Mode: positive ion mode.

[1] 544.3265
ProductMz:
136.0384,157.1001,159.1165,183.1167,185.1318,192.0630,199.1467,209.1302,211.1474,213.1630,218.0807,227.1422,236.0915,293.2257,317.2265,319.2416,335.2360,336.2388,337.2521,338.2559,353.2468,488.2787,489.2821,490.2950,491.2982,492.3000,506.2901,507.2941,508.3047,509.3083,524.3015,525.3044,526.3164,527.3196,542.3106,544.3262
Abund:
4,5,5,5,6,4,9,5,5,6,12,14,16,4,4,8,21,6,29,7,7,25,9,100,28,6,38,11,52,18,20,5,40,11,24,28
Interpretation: Ion formula C31H46NO7+; adduct and structure open. Class: Steroids and steroid derivatives. RT 4.8 min.
Peak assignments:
  136.0384: C7H6NO2+
  157.1001: C12H13+
  159.1165: C12H15+
  183.1167: C14H15+
  185.1318: C14H17+
  199.1467: C15H19+
  211.1474: C16H19+
  213.1630: C16H21+
  218.0807: C12H12NO3+
  227.1422: C16H19O+
  236.0915: C12H14NO4+
  293.2257: C22H29+
  317.2265: C24H29+
  319.2416: C24H31+
  335.2360: C24H31O+
  337.2521: C24H33O+
  353.2468: C24H33O2+
  490.2950: C31H40NO4+ loss of 3 H2O
  508.3047: C31H42NO5+ loss of 2 H2O
  526.3164: C31H44NO6+ loss of H2O
  544.3262: C31H46NO7+ (precursor)

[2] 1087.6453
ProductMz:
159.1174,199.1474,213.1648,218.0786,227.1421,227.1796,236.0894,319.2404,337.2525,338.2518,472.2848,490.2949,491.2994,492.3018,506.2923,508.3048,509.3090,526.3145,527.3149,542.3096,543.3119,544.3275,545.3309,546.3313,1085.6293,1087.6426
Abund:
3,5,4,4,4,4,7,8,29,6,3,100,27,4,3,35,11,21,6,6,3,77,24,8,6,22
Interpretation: Ion formula C62H91N2O14+; adduct and structure open. Class: Steroids and steroid derivatives. RT 4.9 min.
Peak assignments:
  199.1474: C15H19+
  319.2404: C24H31+
  337.2525: C24H33O+
  338.2518: C16H36NO6+
  490.2949: C31H40NO4+
  508.3048: C31H42NO5+
  1087.6426: C62H91N2O14+ (precursor)

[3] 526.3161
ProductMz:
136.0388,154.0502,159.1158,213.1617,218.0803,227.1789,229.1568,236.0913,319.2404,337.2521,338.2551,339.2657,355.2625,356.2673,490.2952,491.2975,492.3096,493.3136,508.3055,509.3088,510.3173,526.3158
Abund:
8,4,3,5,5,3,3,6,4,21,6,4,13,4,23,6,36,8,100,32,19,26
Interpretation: Precursor ion composition C31H44NO6+; no structure assigned. RT 5.5 min.
Peak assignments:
  136.0388: C7H6NO2+
  218.0803: C12H12NO3+
  236.0913: C12H14NO4+
  319.2404: C24H31+
  337.2521: C24H33O+
  355.2625: C24H35O2+
  490.2952: C31H40NO4+ loss of 2 H2O
  508.3055: C31H42NO5+ loss of H2O
  526.3158: C31H44NO6+ (precursor)

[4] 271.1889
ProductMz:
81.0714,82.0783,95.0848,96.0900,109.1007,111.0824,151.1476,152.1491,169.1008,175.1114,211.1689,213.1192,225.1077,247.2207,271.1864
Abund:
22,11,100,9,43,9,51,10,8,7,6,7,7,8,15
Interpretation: Likely formula C15H26O4 ([M+H]+, ion C15H27O4+). RT 5.7 min.
Structure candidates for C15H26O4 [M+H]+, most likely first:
  [(Z)-2-acetyloxyundec-5-enyl] acetate, CCCCCC=CCCC(COC(C)=O)OC(C)=O: 0.08
  CC(=O)OCCC1C(C)(C)CCCC1(C)OC(C)=O: 0.04
  CCCCCC=CCC(CCOC(C)=O)OC(C)=O (in silico): 0.03
  other: 0.85
Peak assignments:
  95.0848: C7H11+
  109.1007: C8H13+
  151.1476: C11H19+
  169.1008: C13H13+
  175.1114: C12H15O+ loss of C3H12O3
  211.1689: C13H23O2+ loss of C2H4O2
  271.1864: C15H27O4+ (precursor)

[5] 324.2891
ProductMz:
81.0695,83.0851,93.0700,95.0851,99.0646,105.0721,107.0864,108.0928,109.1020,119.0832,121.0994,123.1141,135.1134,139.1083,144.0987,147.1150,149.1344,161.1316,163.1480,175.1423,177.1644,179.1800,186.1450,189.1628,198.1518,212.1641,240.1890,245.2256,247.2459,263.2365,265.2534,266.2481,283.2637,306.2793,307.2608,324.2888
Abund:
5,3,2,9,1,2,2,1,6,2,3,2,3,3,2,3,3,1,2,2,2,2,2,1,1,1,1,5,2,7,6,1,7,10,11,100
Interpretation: Ion formula C20H38NO2+; adduct and structure open. RT 6.5 min.
Peak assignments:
  81.0695: C6H9+
  83.0851: C6H11+
  93.0700: C7H9+
  95.0851: C7H11+
  161.1316: C12H17+
  163.1480: C12H19+
  212.1641: C12H22NO2+
  245.2256: C18H29+ loss of C2H9NO2
  263.2365: C18H31O+ loss of C2H7NO
  266.2481: C17H32NO+ loss of C3H6O
  306.2793: C20H36NO+ loss of H2O
  307.2608: C20H35O2+ loss of NH3
  324.2888: C20H38NO2+ (precursor)

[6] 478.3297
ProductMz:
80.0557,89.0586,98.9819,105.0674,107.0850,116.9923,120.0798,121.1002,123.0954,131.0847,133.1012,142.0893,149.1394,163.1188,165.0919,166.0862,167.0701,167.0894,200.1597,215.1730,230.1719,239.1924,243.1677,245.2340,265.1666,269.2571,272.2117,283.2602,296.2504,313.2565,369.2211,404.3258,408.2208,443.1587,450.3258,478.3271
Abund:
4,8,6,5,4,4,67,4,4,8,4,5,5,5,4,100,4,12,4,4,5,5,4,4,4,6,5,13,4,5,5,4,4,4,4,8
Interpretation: Likely formula C31H43NO3 ([M+H]+, ion C31H44NO3+). Class: Carboxylic acids and derivatives. RT 7.3 min.
Peak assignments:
  120.0798: C8H10N+
  121.1002: C9H13+
  131.0847: C10H11+
  166.0862: C9H12NO2+
  478.3271: C31H44NO3+ (precursor)

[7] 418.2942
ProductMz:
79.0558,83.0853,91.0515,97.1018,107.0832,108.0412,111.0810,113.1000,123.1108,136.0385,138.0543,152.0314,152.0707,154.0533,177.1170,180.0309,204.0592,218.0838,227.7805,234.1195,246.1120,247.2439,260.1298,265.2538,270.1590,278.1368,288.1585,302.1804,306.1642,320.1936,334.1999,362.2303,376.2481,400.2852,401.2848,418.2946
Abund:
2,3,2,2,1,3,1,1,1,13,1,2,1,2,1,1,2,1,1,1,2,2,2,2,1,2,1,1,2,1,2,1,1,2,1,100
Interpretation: Ion formula C25H40NO4+; adduct and structure open. RT 7.5 min.
Peak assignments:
  83.0853: C6H11+
  136.0385: C7H6NO2+
  138.0543: C7H8NO2+
  152.0707: C8H10NO2+
  246.1120: C14H16NO3+
  278.1368: C15H20NO4+
  288.1585: C17H22NO3+
  334.1999: C19H28NO4+ loss of C6H12
  362.2303: C21H32NO4+ loss of C4H8
  376.2481: C22H34NO4+ loss of C3H6
  418.2946: C25H40NO4+ (precursor)

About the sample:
Source: Homo sapiens
Acquired on: maXis
Study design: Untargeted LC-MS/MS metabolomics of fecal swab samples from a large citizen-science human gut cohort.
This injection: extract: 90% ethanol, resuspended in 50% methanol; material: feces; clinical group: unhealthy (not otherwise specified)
Project: AmericanGut3K dataset
Repository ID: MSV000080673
